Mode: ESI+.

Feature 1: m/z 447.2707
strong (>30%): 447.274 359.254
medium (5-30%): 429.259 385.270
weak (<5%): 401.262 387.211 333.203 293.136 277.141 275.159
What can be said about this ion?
Likely formula C24H40O6 ([M+Na]+, ion C24H40NaO6+). Estimated probability 0.95. RT 8.8 min.
Fragment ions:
- 275.159 = C15H24NaO3+ (loss of C9H16O3)
- 385.270 = C23H38NaO3+ (loss of CH2O3)
- 387.211 = C21H32NaO5+ (loss of C3H8O)
- 401.262 = C23H38NaO4+ (loss of CH2O2)
- 429.259 = C24H38NaO5+ (loss of H2O)
- 447.274 = C24H40NaO6+ (precursor)

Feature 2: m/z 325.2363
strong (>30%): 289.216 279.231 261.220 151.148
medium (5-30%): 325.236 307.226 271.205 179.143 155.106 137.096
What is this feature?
Likely formula C19H32O4 ([M+H]+, ion C19H33O4+). Estimated probability 0.91. RT 8.9 min.
Fragment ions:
- 137.096 = C9H13O+ (loss of C10H20O3)
- 151.148 = C11H19+ (loss of C8H14O4)
- 155.106 = C9H15O2+ (loss of C10H18O2)
- 179.143 = C12H19O+ (loss of C7H14O3)
- 261.220 = C18H29O+ (loss of CH2O2 + H2O)
- 271.205 = C19H27O+ (loss of 3 H2O)
- 279.231 = C18H31O2+ (loss of CH2O2)
- 289.216 = C19H29O2+ (loss of 2 H2O)
- 307.226 = C19H31O3+ (loss of H2O)
- 325.236 = C19H33O4+ (precursor)

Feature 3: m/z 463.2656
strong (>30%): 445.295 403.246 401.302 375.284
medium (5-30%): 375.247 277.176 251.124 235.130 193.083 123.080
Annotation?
Unknown. RT 9.0 min.

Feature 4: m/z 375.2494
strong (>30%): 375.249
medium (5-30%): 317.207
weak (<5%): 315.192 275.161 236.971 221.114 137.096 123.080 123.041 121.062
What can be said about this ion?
Likely formula C21H36O4 ([M+Na]+, ion C21H36NaO4+). Estimated probability 0.95. RT 9.0 min.
Fragment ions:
- 121.062 = C6H10NaO+
- 123.041 = C5H8NaO2+
- 137.096 = C9H13O+
- 221.114 = C11H18NaO3+ (loss of C10H18O)
- 275.161 = C15H24NaO3+ (loss of C6H12O)
- 315.192 = C18H28NaO3+ (loss of C3H8O)
- 317.207 = C18H30NaO3+ (loss of C3H6O)
- 375.249 = C21H36NaO4+ (precursor)

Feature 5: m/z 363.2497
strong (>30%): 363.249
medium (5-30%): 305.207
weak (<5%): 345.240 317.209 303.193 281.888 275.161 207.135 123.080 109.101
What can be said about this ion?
Likely formula C20H36O4 ([M+Na]+, ion C20H36NaO4+). Estimated probability 0.92. RT 9.1 min.
Fragment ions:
- 109.101 = C8H13+
- 207.135 = C11H20NaO2+ (loss of C9H16O2)
- 303.193 = C17H28NaO3+ (loss of C3H8O)
- 305.207 = C17H30NaO3+ (loss of C3H6O)
- 317.209 = C18H30NaO3+ (loss of C2H6O)
- 345.240 = C20H34NaO3+ (loss of H2O)
- 363.249 = C20H36NaO4+ (precursor)

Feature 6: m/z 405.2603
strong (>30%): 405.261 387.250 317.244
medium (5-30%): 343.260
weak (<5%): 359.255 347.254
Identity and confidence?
Likely formula C22H38O5 ([M+Na]+, ion C22H38NaO5+). Estimated probability 0.97. RT 9.1 min.
Fragment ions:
- 343.260 = C21H36NaO2+ (loss of CH2O3)
- 359.255 = C21H36NaO3+ (loss of CH2O2)
- 387.250 = C22H36NaO4+ (loss of H2O)
- 405.261 = C22H38NaO5+ (precursor)

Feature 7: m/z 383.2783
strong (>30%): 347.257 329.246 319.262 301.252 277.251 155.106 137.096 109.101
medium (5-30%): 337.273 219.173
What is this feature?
Likely formula C22H38O5 ([M+H]+, ion C22H39O5+). Estimated probability 0.84. RT 9.1 min.
Fragment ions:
- 109.101 = C8H13+
- 137.096 = C9H13O+
- 155.106 = C9H15O2+
- 219.173 = C15H23O+ (loss of C7H16O4)
- 277.251 = C19H33O+ (loss of C3H6O4)
- 301.252 = C21H33O+ (loss of CH6O4)
- 319.262 = C21H35O2+ (loss of CH2O2 + H2O)
- 329.246 = C22H33O2+ (loss of 3 H2O)
- 337.273 = C21H37O3+ (loss of CH2O2)
- 347.257 = C22H35O3+ (loss of 2 H2O)

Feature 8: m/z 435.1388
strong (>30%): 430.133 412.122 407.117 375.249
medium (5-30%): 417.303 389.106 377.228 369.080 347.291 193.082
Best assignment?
Not annotated. RT 9.2 min.

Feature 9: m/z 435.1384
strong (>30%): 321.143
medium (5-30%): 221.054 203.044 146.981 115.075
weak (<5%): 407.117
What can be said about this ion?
Unassigned. RT 9.2 min.

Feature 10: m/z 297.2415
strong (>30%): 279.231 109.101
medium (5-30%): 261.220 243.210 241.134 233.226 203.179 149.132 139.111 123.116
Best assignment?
Likely formula C18H32O3 ([M+H]+, ion C18H33O3+). Estimated probability 0.77. RT 9.3 min.
Fragment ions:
- 109.101 = C8H13+ (loss of C10H20O3)
- 123.116 = C9H15+ (loss of C9H18O3)
- 139.111 = C9H15O+ (loss of C9H18O2)
- 149.132 = C11H17+ (loss of C7H16O3)
- 203.179 = C15H23+ (loss of C3H10O3)
- 233.226 = C17H29+ (loss of CH2O2 + H2O)
- 243.210 = C18H27+ (loss of 3 H2O)
- 261.220 = C18H29O+ (loss of 2 H2O)
- 279.231 = C18H31O2+ (loss of H2O)

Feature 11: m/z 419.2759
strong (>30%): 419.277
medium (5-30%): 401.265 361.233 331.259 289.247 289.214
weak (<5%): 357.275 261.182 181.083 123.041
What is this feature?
Likely formula C23H40O5 ([M+Na]+, ion C23H40NaO5+). Estimated probability 0.90. RT 9.4 min.
Fragment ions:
- 123.041 = C5H8NaO2+
- 181.083 = C8H14NaO3+
- 261.182 = C15H26NaO2+ (loss of C8H14O3)
- 289.247 = C18H34NaO+ (loss of C5H6O4)
- 331.259 = C20H36NaO2+ (loss of C3H4O3)
- 357.275 = C22H38NaO2+ (loss of CH2O3)
- 361.233 = C20H34NaO4+ (loss of C3H6O)
- 401.265 = C23H38NaO4+ (loss of H2O)
- 419.277 = C23H40NaO5+ (precursor)

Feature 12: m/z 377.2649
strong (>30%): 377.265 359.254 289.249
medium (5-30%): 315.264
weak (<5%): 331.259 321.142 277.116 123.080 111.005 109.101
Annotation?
Likely formula C21H38O4 ([M+Na]+, ion C21H38NaO4+). Estimated probability 0.98. RT 9.4 min.
Possible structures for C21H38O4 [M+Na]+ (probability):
- Rioprostil, CCCCC(C)(O)CC=CC1C(O)CC(=O)C1CCCCCCCO: 12%
- CCCCC(CC)CC(C)=CC1(CC)CC(CC)C(CC(=O)O)OO1: 6%
- none of these: 82%
Fragment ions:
- 111.005 = C3H4NaO3+
- 289.249 = C18H34NaO+ (loss of C3H4O3)
- 315.264 = C20H36NaO+ (loss of CH2O3)
- 331.259 = C20H36NaO2+ (loss of CH2O2)
- 359.254 = C21H36NaO3+ (loss of H2O)
- 377.265 = C21H38NaO4+ (precursor)

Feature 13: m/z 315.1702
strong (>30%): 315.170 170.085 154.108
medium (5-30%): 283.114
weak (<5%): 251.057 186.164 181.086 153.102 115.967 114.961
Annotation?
Unassigned. RT 9.5 min.

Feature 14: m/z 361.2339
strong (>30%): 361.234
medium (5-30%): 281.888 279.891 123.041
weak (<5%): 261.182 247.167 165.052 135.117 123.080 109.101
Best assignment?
Likely formula C20H34O4 ([M+Na]+, ion C20H34NaO4+). Estimated probability 0.94. RT 9.5 min.
Fragment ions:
- 109.101 = C8H13+
- 123.041 = C5H8NaO2+
- 135.117 = C10H15+
- 165.052 = C7H10NaO3+ (loss of C13H24O)
- 261.182 = C15H26NaO2+ (loss of C5H8O2)
- 361.234 = C20H34NaO4+ (precursor)

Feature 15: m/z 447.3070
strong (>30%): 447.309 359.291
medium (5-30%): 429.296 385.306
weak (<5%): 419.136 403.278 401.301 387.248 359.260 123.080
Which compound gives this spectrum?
Likely formula C25H44O5 ([M+Na]+, ion C25H44NaO5+). Estimated probability 0.92. RT 9.8 min.
Fragment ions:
- 385.306 = C24H42NaO2+ (loss of CH2O3)
- 429.296 = C25H42NaO4+ (loss of H2O)
- 447.309 = C25H44NaO5+ (precursor)

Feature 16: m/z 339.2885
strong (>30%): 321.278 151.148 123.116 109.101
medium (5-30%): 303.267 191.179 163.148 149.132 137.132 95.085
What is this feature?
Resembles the [M+H]+ spectrum of FA 18:2 (m/z 281.2475); the precursor differs by +C3H6O. 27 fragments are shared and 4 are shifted. Formula C21H38O3, [M+H]+. The formula is firmer than the structure. RT 10.0 min.
Fragment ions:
- 95.085 = C7H11+
- 109.101 = C8H13+
- 123.116 = C9H15+
- 137.132 = C10H17+
- 149.132 = C11H17+ (loss of C10H22O3)
- 151.148 = C11H19+ (loss of C10H20O3)
- 163.148 = C12H19+ (loss of C9H20O3)
- 303.267 = C21H35O+ (loss of 2 H2O)
- 321.278 = C21H37O2+ (loss of H2O)

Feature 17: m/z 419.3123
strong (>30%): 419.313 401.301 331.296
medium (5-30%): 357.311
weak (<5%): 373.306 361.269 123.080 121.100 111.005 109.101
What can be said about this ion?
Likely formula C24H44O4 ([M+Na]+, ion C24H44NaO4+). Estimated probability 0.98. RT 10.1 min.
Fragment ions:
- 111.005 = C3H4NaO3+
- 357.311 = C23H42NaO+ (loss of CH2O3)
- 373.306 = C23H42NaO2+ (loss of CH2O2)
- 401.301 = C24H42NaO3+ (loss of H2O)
- 419.313 = C24H44NaO4+ (precursor)

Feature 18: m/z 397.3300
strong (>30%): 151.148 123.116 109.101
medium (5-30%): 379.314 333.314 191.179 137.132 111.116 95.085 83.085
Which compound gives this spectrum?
Likely formula C24H44O4 ([M+H]+, ion C24H45O4+). Estimated probability 0.80. RT 10.2 min.
Fragment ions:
- 83.085 = C6H11+
- 95.085 = C7H11+
- 109.101 = C8H13+
- 111.116 = C8H15+
- 123.116 = C9H15+
- 137.132 = C10H17+
- 151.148 = C11H19+
- 191.179 = C14H23+
- 333.314 = C23H41O+ (loss of CH2O2 + H2O)

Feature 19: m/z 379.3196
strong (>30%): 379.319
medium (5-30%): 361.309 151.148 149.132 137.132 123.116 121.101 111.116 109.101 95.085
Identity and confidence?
Ion formula C24H43O3+; adduct and structure open. Estimated probability 0.98. RT 10.5 min.
Fragment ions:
- 95.085 = C7H11+
- 109.101 = C8H13+
- 111.116 = C8H15+
- 121.101 = C9H13+
- 123.116 = C9H15+
- 137.132 = C10H17+
- 149.132 = C11H17+
- 151.148 = C11H19+
- 361.309 = C24H41O2+ (loss of H2O)
- 379.319 = C24H43O3+ (precursor)

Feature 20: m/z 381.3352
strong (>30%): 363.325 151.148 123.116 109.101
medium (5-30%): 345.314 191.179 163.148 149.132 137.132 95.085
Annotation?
Level 3: related to FA 22:1, with +C2H2O (+42.0106 Da). (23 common, 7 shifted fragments) That gives C24H44O3 ([M+H]+). The scaffold is a hypothesis. RT 10.6 min.
Fragment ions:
- 95.085 = C7H11+
- 109.101 = C8H13+
- 123.116 = C9H15+
- 137.132 = C10H17+
- 149.132 = C11H17+
- 151.148 = C11H19+
- 163.148 = C12H19+
- 191.179 = C14H23+ (loss of C10H22O3)
- 345.314 = C24H41O+ (loss of 2 H2O)
- 363.325 = C24H43O2+ (loss of H2O)

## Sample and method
MS platform: LTQ Orbitrap Elite
Material: sea spray aerosol on filter
Run type: standard
Project: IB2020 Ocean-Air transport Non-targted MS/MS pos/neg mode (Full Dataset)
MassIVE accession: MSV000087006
